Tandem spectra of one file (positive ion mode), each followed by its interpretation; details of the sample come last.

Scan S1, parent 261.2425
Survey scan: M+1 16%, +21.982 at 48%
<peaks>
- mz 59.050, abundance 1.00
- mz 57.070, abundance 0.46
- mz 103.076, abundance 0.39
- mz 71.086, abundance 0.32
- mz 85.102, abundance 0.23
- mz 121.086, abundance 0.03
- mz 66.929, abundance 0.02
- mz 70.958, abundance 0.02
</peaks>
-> Likely formula C15H32O3 ([M+H]+, ion C15H33O3+). Likely class: Organooxygen compounds. Confidence 0.97. It comes off at 345 s. Collision energy 35.
Peaks:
- 103.076 = C5H11O2+
- 85.102 = C6H13+
- 71.086 = C5H11+
- 59.050 = C3H7O+
- 57.070 = C4H9+
Structure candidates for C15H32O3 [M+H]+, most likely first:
- 45% 1-[2-(2-methoxyethoxy)ethoxy]decane, CCCCCCCCCCOCCOCCOC
- 55% something else

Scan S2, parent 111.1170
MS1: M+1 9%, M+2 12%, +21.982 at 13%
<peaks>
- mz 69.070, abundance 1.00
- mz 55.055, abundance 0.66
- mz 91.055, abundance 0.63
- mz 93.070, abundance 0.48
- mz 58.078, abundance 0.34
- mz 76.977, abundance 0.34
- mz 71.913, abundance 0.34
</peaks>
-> Composition C8H15+; not identified further. Confidence 1.00. It comes off at 346 s. Collision energy 35.
Peaks:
- 69.070 = C5H9+ (C3H6 lost)
- 55.055 = C4H7+ (C4H8 lost)

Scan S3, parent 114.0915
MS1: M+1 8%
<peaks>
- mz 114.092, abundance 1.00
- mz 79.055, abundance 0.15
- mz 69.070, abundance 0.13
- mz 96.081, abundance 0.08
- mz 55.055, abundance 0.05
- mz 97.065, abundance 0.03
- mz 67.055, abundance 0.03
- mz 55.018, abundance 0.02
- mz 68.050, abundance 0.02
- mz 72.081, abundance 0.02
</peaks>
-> Composition C6H12NO+; not identified further. Confidence 1.00. It comes off at 347 s. Collision energy 35.
Peaks:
- 114.092 = C6H12NO+ precursor
- 97.065 = C6H9O+ (NH3 lost)
- 96.081 = C6H10N+ (H2O lost)
- 79.055 = C6H7+ (H2O + NH3 lost)
- 72.081 = C4H10N+ (C2H2O lost)
- 69.070 = C5H9+ (CH3NO lost)
- 68.050 = C4H6N+ (C2H6O lost)
- 67.055 = C5H7+ (CH5NO lost)
- 55.055 = C4H7+ (C2H5NO lost)
- 55.018 = C3H3O+ (C3H9N lost)

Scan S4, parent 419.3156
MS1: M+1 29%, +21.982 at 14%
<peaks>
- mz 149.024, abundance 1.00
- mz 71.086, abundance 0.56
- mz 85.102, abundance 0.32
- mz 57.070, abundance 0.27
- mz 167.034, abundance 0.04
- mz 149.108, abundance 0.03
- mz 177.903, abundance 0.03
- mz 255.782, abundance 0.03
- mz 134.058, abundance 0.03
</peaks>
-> Formula only (level 4): C26H42O4, [M+H]+. It comes off at 347 s. Collision energy 35.
Peaks:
- 167.034 = C8H7O4+
- 149.024 = C8H5O3+
- 85.102 = C6H13+
- 71.086 = C5H11+
- 57.070 = C4H9+

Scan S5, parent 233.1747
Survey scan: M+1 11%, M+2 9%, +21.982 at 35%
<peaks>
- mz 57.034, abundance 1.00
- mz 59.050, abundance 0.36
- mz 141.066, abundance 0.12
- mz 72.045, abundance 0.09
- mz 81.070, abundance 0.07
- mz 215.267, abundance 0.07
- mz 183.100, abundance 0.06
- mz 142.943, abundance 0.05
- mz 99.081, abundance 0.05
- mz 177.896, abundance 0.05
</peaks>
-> Composition C12H25O4+; not identified further. Confidence 0.98. It comes off at 347 s. Collision energy 35.
Peaks:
- 99.081 = C6H11O+
- 81.070 = C6H9+
- 59.050 = C3H7O+
- 57.034 = C3H5O+
Structure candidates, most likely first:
- 5% C=CCOCC(C)OCC(C)OCC(C)O as [M+H]+
- 5% Tetrapropylene glycol, CC(O)COC(C)COC(C)COC(C)CO as [M+H-H2O]+
- 90% something else

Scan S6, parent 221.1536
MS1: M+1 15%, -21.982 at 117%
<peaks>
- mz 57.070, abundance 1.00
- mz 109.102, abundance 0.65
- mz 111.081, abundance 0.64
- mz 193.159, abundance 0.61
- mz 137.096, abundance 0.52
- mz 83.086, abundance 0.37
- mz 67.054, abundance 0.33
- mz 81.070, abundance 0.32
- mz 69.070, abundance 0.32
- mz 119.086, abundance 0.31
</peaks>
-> Composition C14H21O2+; not identified further. Confidence 1.00. It comes off at 349 s. Collision energy 35.
Peaks:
- 193.159 = C13H21O+ (CO lost)
- 137.096 = C9H13O+ (C5H8O lost)
- 119.086 = C9H11+
- 111.081 = C7H11O+
- 109.102 = C8H13+
- 83.086 = C6H11+
- 81.070 = C6H9+
- 69.070 = C5H9+
- 67.054 = C5H7+
- 57.070 = C4H9+

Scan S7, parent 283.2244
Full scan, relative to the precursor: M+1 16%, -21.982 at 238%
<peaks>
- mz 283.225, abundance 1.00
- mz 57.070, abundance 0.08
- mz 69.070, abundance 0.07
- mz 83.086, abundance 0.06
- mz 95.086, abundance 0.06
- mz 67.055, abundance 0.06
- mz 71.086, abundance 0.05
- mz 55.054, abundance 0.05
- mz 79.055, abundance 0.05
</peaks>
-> Likely formula C15H32O3 ([M+Na]+, ion C15H32NaO3+). Likely class: Organooxygen compounds. This ion alone may not settle the call. Confidence 0.90. It comes off at 349 s. Collision energy 35.
Peaks:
- 283.225 = C15H32NaO3+ precursor
- 95.086 = C7H11+
- 83.086 = C6H11+
- 79.055 = C6H7+
- 71.086 = C5H11+
- 69.070 = C5H9+
- 67.055 = C5H7+
- 57.070 = C4H9+
- 55.054 = C4H7+

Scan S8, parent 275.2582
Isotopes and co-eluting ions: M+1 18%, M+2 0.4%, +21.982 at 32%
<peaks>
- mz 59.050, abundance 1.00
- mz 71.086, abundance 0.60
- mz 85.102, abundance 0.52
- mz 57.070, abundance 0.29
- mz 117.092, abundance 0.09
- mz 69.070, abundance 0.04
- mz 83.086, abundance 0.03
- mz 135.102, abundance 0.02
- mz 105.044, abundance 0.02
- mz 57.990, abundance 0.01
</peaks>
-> Likely formula C16H34O3 ([M+H]+, ion C16H35O3+). Confidence 0.99. It comes off at 350 s. Collision energy 35.
Peaks:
- 117.092 = C6H13O2+
- 85.102 = C6H13+
- 71.086 = C5H11+
- 59.050 = C3H7O+
- 57.070 = C4H9+
Structure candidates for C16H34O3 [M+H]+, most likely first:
- 11% 1-(1-decoxypropan-2-yloxy)propan-2-ol, CCCCCCCCCCOCC(C)OCC(C)O
- 8% CC(C)CCCC(C)CCOCC(C)OCC(C)O (in silico)
- 81% something else

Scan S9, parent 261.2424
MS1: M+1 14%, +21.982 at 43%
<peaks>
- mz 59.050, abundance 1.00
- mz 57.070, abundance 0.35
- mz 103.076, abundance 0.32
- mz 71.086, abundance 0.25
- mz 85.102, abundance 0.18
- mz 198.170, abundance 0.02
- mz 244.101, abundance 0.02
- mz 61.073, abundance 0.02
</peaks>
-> Likely formula C15H32O3 ([M+H]+, ion C15H33O3+). Likely class: Organooxygen compounds. Confidence 0.97. It comes off at 350 s. Collision energy 35.
Peaks:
- 103.076 = C5H11O2+
- 85.102 = C6H13+
- 71.086 = C5H11+
- 59.050 = C3H7O+
- 57.070 = C4H9+
Structure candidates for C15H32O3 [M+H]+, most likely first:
- 45% 1-[2-(2-methoxyethoxy)ethoxy]decane, CCCCCCCCCCOCCOCCOC
- 55% something else

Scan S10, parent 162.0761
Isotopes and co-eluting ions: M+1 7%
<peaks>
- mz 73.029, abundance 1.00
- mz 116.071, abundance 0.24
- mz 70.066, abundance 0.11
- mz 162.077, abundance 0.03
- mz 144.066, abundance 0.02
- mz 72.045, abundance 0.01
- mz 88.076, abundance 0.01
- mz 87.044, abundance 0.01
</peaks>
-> Composition C6H12NO4+; not identified further. Confidence 0.99. It comes off at 351 s. Collision energy 35.
Peaks:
- 162.077 = C6H12NO4+ precursor
- 116.071 = C5H10NO2+ (CH2O2 lost)
- 73.029 = C3H5O2+ (C3H7NO2 lost)
- 70.066 = C4H8N+ (C2H4O4 lost)

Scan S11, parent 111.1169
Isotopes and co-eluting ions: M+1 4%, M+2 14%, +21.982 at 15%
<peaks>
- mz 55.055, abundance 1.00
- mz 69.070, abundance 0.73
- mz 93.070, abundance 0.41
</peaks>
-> Composition C8H15+; not identified further. Confidence 1.00. It comes off at 351 s. Collision energy 35.
Peaks:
- 69.070 = C5H9+ (C3H6 lost)
- 55.055 = C4H7+ (C4H8 lost)

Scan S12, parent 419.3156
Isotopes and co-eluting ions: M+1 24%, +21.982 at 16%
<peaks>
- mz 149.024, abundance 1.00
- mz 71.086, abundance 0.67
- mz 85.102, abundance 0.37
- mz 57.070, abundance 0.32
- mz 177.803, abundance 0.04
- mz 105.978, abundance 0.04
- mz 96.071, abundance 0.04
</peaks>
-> Formula C26H42O4 ([M+H]+), rings plus double bonds: 6. No structure assigned. It comes off at 352 s. Collision energy 35.
Peaks:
- 149.024 = C8H5O3+
- 85.102 = C6H13+
- 71.086 = C5H11+
- 57.070 = C4H9+

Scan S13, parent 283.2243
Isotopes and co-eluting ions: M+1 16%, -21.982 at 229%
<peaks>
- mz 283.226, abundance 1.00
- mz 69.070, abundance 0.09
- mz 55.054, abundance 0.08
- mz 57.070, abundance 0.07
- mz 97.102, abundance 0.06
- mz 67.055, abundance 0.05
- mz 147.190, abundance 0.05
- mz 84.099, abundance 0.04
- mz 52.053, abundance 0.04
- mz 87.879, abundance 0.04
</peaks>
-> Likely formula C15H32O3 ([M+Na]+, ion C15H32NaO3+). Likely class: Organooxygen compounds. This ion alone may not settle the call. Confidence 0.90. It comes off at 354 s. Collision energy 35.
Peaks:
- 283.226 = C15H32NaO3+ precursor
- 97.102 = C7H13+
- 69.070 = C5H9+
- 67.055 = C5H7+
- 57.070 = C4H9+
- 55.054 = C4H7+

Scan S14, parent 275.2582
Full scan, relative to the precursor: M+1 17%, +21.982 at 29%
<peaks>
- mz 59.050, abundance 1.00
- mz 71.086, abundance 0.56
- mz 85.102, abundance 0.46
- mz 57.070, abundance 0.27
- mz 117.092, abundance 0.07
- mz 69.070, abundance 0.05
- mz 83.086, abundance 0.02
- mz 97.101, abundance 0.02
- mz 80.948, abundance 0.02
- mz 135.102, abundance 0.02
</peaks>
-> Likely formula C16H34O3 ([M+H]+, ion C16H35O3+). Confidence 0.99. It comes off at 355 s. Collision energy 35.
Peaks:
- 117.092 = C6H13O2+
- 85.102 = C6H13+
- 71.086 = C5H11+
- 69.070 = C5H9+
- 59.050 = C3H7O+
- 57.070 = C4H9+
Structure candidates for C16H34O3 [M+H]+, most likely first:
- 11% 1-(1-decoxypropan-2-yloxy)propan-2-ol, CCCCCCCCCCOCC(C)OCC(C)O
- 8% CC(C)CCCC(C)CCOCC(C)OCC(C)O (in silico)
- 81% something else

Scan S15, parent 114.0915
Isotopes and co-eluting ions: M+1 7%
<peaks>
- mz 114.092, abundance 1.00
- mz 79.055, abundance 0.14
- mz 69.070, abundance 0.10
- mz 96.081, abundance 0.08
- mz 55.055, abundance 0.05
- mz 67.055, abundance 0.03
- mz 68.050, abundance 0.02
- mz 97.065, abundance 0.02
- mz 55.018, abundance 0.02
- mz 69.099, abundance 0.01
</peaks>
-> Composition C6H12NO+; not identified further. Confidence 1.00. It comes off at 356 s. Collision energy 35.
Peaks:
- 114.092 = C6H12NO+ precursor
- 97.065 = C6H9O+ (NH3 lost)
- 96.081 = C6H10N+ (H2O lost)
- 79.055 = C6H7+ (H2O + NH3 lost)
- 69.070 = C5H9+ (CH3NO lost)
- 68.050 = C4H6N+ (C2H6O lost)
- 67.055 = C5H7+ (CH5NO lost)
- 55.055 = C4H7+ (C2H5NO lost)
- 55.018 = C3H3O+ (C3H9N lost)

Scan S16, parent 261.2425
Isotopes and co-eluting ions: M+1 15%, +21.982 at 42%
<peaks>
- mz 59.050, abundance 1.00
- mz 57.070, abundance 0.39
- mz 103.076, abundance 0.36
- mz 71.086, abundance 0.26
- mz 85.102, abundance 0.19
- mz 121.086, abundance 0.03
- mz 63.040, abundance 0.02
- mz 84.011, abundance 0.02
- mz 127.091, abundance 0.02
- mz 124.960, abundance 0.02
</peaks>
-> Likely formula C15H32O3 ([M+H]+, ion C15H33O3+). Likely class: Organooxygen compounds. Confidence 0.96. It comes off at 356 s. Collision energy 35.
Peaks:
- 103.076 = C5H11O2+
- 85.102 = C6H13+
- 71.086 = C5H11+
- 59.050 = C3H7O+
- 57.070 = C4H9+
Structure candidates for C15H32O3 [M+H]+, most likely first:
- 45% 1-[2-(2-methoxyethoxy)ethoxy]decane, CCCCCCCCCCOCCOCCOC
- 55% something else

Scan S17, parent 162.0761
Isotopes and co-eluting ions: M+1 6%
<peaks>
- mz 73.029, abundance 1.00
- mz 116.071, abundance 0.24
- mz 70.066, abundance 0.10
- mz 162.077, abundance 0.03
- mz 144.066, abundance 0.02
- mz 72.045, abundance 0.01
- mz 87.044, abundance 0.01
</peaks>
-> Composition C6H12NO4+; not identified further. Confidence 0.99. It comes off at 356 s. Collision energy 35.
Peaks:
- 162.077 = C6H12NO4+ precursor
- 116.071 = C5H10NO2+ (CH2O2 lost)
- 73.029 = C3H5O2+ (C3H7NO2 lost)
- 70.066 = C4H8N+ (C2H4O4 lost)

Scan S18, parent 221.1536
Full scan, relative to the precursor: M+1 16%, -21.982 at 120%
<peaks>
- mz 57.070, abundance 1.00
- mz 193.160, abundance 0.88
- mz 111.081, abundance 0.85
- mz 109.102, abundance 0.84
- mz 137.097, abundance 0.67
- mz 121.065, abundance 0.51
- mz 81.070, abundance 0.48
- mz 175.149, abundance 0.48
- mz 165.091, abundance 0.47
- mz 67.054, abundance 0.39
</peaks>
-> Composition C14H21O2+; not identified further. Confidence 1.00. It comes off at 359 s. Collision energy 35.
Peaks:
- 193.160 = C13H21O+ (CO lost)
- 175.149 = C13H19+ (CH2O2 lost)
- 165.091 = C10H13O2+ (C4H8 lost)
- 137.097 = C9H13O+ (C5H8O lost)
- 121.065 = C8H9O+
- 111.081 = C7H11O+
- 109.102 = C8H13+
- 81.070 = C6H9+
- 67.054 = C5H7+
- 57.070 = C4H9+

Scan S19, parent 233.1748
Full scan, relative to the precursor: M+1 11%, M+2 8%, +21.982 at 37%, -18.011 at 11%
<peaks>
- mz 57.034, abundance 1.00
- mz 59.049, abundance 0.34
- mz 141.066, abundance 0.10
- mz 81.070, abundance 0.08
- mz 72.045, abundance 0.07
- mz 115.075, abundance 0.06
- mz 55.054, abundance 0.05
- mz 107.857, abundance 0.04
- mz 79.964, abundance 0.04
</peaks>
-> Composition C12H25O4+; not identified further. Confidence 0.98. It comes off at 360 s. Collision energy 35.
Peaks:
- 115.075 = C6H11O2+
- 81.070 = C6H9+
- 59.049 = C3H7O+
- 57.034 = C3H5O+
- 55.054 = C4H7+
Structure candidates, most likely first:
- 5% C=CCOCC(C)OCC(C)OCC(C)O as [M+H]+
- 5% Tetrapropylene glycol, CC(O)COC(C)COC(C)COC(C)CO as [M+H-H2O]+
- 90% something else

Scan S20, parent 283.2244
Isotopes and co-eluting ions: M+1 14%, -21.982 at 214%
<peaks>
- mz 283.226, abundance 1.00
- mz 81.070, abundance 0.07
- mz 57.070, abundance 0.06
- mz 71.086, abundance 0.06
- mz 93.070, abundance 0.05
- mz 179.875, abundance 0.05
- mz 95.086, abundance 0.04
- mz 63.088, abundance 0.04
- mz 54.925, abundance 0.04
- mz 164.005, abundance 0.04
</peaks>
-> Likely formula C15H32O3 ([M+Na]+, ion C15H32NaO3+). Likely class: Organooxygen compounds. This ion alone may not settle the call. Confidence 0.90. It comes off at 360 s. Collision energy 35.
Peaks:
- 283.226 = C15H32NaO3+ precursor
- 95.086 = C7H11+
- 93.070 = C7H9+
- 81.070 = C6H9+
- 71.086 = C5H11+
- 57.070 = C4H9+

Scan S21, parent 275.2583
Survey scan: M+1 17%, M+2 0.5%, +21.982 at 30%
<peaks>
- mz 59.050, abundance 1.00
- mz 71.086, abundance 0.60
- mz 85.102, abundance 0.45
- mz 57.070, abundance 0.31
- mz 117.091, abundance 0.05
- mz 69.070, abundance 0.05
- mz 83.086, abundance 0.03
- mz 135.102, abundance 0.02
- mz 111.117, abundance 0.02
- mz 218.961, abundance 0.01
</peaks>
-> Likely formula C16H34O3 ([M+H]+, ion C16H35O3+). Confidence 0.99. It comes off at 361 s. Collision energy 35.
Peaks:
- 117.091 = C6H13O2+
- 85.102 = C6H13+
- 71.086 = C5H11+
- 69.070 = C5H9+
- 59.050 = C3H7O+
- 57.070 = C4H9+
Structure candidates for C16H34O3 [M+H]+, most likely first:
- 11% 1-(1-decoxypropan-2-yloxy)propan-2-ol, CCCCCCCCCCOCC(C)OCC(C)O
- 8% CC(C)CCCC(C)CCOCC(C)OCC(C)O (in silico)
- 81% something else

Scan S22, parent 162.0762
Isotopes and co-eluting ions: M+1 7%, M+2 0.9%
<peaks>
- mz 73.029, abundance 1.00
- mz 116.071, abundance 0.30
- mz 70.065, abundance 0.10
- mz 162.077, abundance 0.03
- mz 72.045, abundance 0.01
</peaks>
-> Composition C6H12NO4+; not identified further. Confidence 0.99. It comes off at 361 s. Collision energy 35.
Peaks:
- 162.077 = C6H12NO4+ precursor
- 116.071 = C5H10NO2+ (CH2O2 lost)
- 73.029 = C3H5O2+ (C3H7NO2 lost)
- 70.065 = C4H8N+ (C2H4O4 lost)

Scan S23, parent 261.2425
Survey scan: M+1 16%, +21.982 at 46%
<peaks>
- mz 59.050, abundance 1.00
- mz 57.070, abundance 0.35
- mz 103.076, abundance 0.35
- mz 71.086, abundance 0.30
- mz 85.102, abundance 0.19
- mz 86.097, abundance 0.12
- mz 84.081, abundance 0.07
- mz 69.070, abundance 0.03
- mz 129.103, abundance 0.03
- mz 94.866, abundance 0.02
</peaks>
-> Ion C15H33O3+; neutral C15H32O3, RDBE 0; structure open. It comes off at 361 s. Collision energy 35.
Peaks:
- 103.076 = C5H11O2+
- 85.102 = C6H13+
- 71.086 = C5H11+
- 59.050 = C3H7O+
- 57.070 = C4H9+

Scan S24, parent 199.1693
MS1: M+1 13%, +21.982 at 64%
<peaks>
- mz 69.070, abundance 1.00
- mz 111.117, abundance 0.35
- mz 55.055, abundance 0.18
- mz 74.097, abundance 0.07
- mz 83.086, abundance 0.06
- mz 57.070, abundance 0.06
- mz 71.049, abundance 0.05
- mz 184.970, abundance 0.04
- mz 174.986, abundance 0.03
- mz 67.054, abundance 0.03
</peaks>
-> Composition C12H23O2+; not identified further. Confidence 1.00. It comes off at 361 s. Collision energy 35.
Peaks:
- 111.117 = C8H15+ (C4H8O2 lost)
- 83.086 = C6H11+
- 71.049 = C4H7O+
- 69.070 = C5H9+
- 57.070 = C4H9+
- 55.055 = C4H7+

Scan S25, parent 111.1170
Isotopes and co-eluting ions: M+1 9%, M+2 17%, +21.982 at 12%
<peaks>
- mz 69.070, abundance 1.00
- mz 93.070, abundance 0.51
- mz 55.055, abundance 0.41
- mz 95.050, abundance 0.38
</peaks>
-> Composition C8H15+; not identified further. Confidence 1.00. It comes off at 362 s. Collision energy 35.
Peaks:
- 69.070 = C5H9+ (C3H6 lost)
- 55.055 = C4H7+ (C4H8 lost)

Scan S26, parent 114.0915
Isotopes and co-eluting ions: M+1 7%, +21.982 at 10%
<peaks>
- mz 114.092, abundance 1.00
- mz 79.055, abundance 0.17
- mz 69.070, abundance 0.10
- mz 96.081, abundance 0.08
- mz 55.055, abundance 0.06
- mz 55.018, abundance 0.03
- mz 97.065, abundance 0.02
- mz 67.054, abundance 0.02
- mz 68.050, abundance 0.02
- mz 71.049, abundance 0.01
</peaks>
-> Composition C6H12NO+; not identified further. Confidence 1.00. It comes off at 363 s. Collision energy 35.
Peaks:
- 114.092 = C6H12NO+ precursor
- 97.065 = C6H9O+ (NH3 lost)
- 96.081 = C6H10N+ (H2O lost)
- 79.055 = C6H7+ (H2O + NH3 lost)
- 71.049 = C4H7O+ (C2H5N lost)
- 69.070 = C5H9+ (CH3NO lost)
- 68.050 = C4H6N+ (C2H6O lost)
- 67.054 = C5H7+ (CH5NO lost)
- 55.055 = C4H7+ (C2H5NO lost)
- 55.018 = C3H3O+ (C3H9N lost)

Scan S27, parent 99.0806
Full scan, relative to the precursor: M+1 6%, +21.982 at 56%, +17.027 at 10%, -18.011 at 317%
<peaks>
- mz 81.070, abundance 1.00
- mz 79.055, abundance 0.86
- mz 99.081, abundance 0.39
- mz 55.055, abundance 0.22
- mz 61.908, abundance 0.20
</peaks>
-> Composition C6H11O+; not identified further. May be an in-source fragment. Confidence 1.00. It comes off at 364 s. Collision energy 35.
Peaks:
- 99.081 = C6H11O+ precursor
- 81.070 = C6H9+ (H2O lost)
- 55.055 = C4H7+ (C2H4O lost)

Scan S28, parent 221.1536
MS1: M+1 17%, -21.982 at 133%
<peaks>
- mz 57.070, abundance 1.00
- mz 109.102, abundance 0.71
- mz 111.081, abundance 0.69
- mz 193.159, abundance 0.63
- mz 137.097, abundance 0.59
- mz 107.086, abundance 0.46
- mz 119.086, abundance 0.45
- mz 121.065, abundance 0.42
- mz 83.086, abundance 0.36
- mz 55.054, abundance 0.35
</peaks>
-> Composition C14H21O2+; not identified further. Confidence 1.00. It comes off at 365 s. Collision energy 35.
Peaks:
- 193.159 = C13H21O+ (CO lost)
- 137.097 = C9H13O+ (C5H8O lost)
- 121.065 = C8H9O+
- 119.086 = C9H11+
- 111.081 = C7H11O+
- 109.102 = C8H13+
- 107.086 = C8H11+
- 83.086 = C6H11+
- 57.070 = C4H9+
- 55.054 = C4H7+

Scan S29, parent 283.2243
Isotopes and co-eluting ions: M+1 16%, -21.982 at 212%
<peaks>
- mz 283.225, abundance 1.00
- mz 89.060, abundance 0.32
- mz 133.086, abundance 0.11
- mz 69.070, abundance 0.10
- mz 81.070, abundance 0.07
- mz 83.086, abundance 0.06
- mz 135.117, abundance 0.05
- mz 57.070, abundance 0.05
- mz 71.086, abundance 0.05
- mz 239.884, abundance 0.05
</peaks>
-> Likely formula C15H32O3 ([M+Na]+, ion C15H32NaO3+). Likely class: Organooxygen compounds. This ion alone may not settle the call. Confidence 0.90. It comes off at 365 s. Collision energy 35.
Peaks:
- 283.225 = C15H32NaO3+ precursor
- 135.117 = C10H15+
- 83.086 = C6H11+
- 81.070 = C6H9+
- 71.086 = C5H11+
- 69.070 = C5H9+
- 57.070 = C4H9+

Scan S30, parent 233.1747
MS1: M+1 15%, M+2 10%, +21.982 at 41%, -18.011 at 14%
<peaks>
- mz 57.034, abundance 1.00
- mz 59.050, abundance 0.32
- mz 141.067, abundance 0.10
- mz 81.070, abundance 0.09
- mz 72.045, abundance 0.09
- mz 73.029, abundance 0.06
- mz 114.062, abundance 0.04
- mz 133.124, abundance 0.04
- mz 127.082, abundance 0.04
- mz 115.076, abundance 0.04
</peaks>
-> Composition C12H25O4+; not identified further. Confidence 0.98. It comes off at 365 s. Collision energy 35.
Peaks:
- 81.070 = C6H9+
- 73.029 = C3H5O2+
- 59.050 = C3H7O+
- 57.034 = C3H5O+
Structure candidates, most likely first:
- 5% C=CCOCC(C)OCC(C)OCC(C)O as [M+H]+
- 5% Tetrapropylene glycol, CC(O)COC(C)COC(C)COC(C)CO as [M+H-H2O]+
- 90% something else

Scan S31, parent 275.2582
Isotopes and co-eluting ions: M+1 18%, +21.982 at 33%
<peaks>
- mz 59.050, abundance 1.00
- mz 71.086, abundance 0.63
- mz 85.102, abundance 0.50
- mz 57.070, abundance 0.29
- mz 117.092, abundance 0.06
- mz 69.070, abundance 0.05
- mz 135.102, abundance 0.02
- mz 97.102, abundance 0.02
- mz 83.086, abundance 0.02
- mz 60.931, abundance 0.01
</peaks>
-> Likely formula C16H34O3 ([M+H]+, ion C16H35O3+). Confidence 0.99. It comes off at 366 s. Collision energy 35.
Peaks:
- 117.092 = C6H13O2+
- 85.102 = C6H13+
- 71.086 = C5H11+
- 69.070 = C5H9+
- 59.050 = C3H7O+
- 57.070 = C4H9+
Structure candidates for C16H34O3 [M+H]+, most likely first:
- 11% 1-(1-decoxypropan-2-yloxy)propan-2-ol, CCCCCCCCCCOCC(C)OCC(C)O
- 8% CC(C)CCCC(C)CCOCC(C)OCC(C)O (in silico)
- 81% something else

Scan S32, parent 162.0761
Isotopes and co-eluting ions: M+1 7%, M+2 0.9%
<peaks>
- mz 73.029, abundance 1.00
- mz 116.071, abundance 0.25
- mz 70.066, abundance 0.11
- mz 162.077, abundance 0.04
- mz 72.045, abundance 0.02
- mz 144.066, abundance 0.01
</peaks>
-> Composition C6H12NO4+; not identified further. Confidence 0.99. It comes off at 366 s. Collision energy 35.
Peaks:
- 162.077 = C6H12NO4+ precursor
- 116.071 = C5H10NO2+ (CH2O2 lost)
- 73.029 = C3H5O2+ (C3H7NO2 lost)
- 70.066 = C4H8N+ (C2H4O4 lost)

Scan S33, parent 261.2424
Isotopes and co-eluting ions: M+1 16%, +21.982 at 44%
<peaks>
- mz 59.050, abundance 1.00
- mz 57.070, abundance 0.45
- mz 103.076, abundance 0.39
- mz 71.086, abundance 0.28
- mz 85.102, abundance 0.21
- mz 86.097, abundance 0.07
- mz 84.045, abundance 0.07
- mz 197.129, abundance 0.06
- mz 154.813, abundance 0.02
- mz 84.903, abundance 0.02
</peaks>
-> Likely formula C15H32O3 ([M+H]+, ion C15H33O3+). Likely class: Organooxygen compounds. Confidence 0.96. It comes off at 367 s. Collision energy 35.
Peaks:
- 103.076 = C5H11O2+
- 85.102 = C6H13+
- 71.086 = C5H11+
- 59.050 = C3H7O+
- 57.070 = C4H9+
Structure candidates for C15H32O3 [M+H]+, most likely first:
- 45% 1-[2-(2-methoxyethoxy)ethoxy]decane, CCCCCCCCCCOCCOCCOC
- 55% something else

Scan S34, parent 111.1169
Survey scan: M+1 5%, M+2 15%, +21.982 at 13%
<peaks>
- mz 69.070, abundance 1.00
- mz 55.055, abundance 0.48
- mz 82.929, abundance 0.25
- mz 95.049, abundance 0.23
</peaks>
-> Composition C8H15+; not identified further. Confidence 1.00. It comes off at 367 s. Collision energy 35.
Peaks:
- 69.070 = C5H9+ (C3H6 lost)
- 55.055 = C4H7+ (C4H8 lost)

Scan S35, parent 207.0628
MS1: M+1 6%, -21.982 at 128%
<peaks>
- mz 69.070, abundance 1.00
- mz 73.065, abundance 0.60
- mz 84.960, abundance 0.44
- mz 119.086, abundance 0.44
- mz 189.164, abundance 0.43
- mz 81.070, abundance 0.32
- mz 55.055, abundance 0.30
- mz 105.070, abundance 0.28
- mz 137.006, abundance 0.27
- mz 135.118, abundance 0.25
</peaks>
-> Composition C9H12NaO4+; not identified further. This ion alone may not settle the call. Confidence 0.98. It comes off at 367 s. Collision energy 35.
Peaks:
- 105.070 = C8H9+
- 81.070 = C6H9+
- 73.065 = C4H9O+
- 69.070 = C5H9+
- 55.055 = C4H7+

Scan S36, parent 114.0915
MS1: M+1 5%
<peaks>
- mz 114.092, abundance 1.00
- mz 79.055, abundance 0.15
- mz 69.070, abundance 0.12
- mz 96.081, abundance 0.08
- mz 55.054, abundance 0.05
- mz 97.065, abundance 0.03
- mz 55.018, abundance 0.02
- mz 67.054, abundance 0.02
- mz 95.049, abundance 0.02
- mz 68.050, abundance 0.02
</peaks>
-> Composition C6H12NO+; not identified further. Confidence 1.00. It comes off at 368 s. Collision energy 35.
Peaks:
- 114.092 = C6H12NO+ precursor
- 97.065 = C6H9O+ (NH3 lost)
- 96.081 = C6H10N+ (H2O lost)
- 79.055 = C6H7+ (H2O + NH3 lost)
- 69.070 = C5H9+ (CH3NO lost)
- 68.050 = C4H6N+ (C2H6O lost)
- 67.054 = C5H7+ (CH5NO lost)
- 55.054 = C4H7+ (C2H5NO lost)
- 55.018 = C3H3O+ (C3H9N lost)

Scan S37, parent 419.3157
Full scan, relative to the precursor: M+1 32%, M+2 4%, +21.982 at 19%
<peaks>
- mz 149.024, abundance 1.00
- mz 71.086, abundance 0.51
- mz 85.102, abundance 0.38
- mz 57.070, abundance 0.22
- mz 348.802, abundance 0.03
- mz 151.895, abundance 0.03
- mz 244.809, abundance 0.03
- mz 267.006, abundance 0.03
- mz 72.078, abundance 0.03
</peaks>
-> C26H43O4+ fits the precursor and fragments; [M+H]+ of C26H42O4. Structure not assigned. It comes off at 369 s. Collision energy 35.
Peaks:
- 149.024 = C8H5O3+
- 85.102 = C6H13+
- 71.086 = C5H11+
- 57.070 = C4H9+

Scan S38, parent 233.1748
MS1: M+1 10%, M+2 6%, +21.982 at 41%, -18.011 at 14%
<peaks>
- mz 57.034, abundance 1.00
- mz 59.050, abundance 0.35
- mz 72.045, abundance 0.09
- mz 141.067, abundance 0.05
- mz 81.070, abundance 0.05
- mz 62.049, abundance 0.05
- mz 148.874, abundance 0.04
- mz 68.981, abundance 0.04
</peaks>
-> Composition C12H25O4+; not identified further. Confidence 0.98. It comes off at 370 s. Collision energy 35.
Peaks:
- 81.070 = C6H9+
- 59.050 = C3H7O+
- 57.034 = C3H5O+
Structure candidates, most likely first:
- 5% C=CCOCC(C)OCC(C)OCC(C)O as [M+H]+
- 5% Tetrapropylene glycol, CC(O)COC(C)COC(C)COC(C)CO as [M+H-H2O]+
- 90% something else

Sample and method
Sample origin: Vibrio cholerae
MS platform: Thermo Fusion Orbitrap
Strain: N16961 background
Material: bacterial cells
Method: rp pos
Run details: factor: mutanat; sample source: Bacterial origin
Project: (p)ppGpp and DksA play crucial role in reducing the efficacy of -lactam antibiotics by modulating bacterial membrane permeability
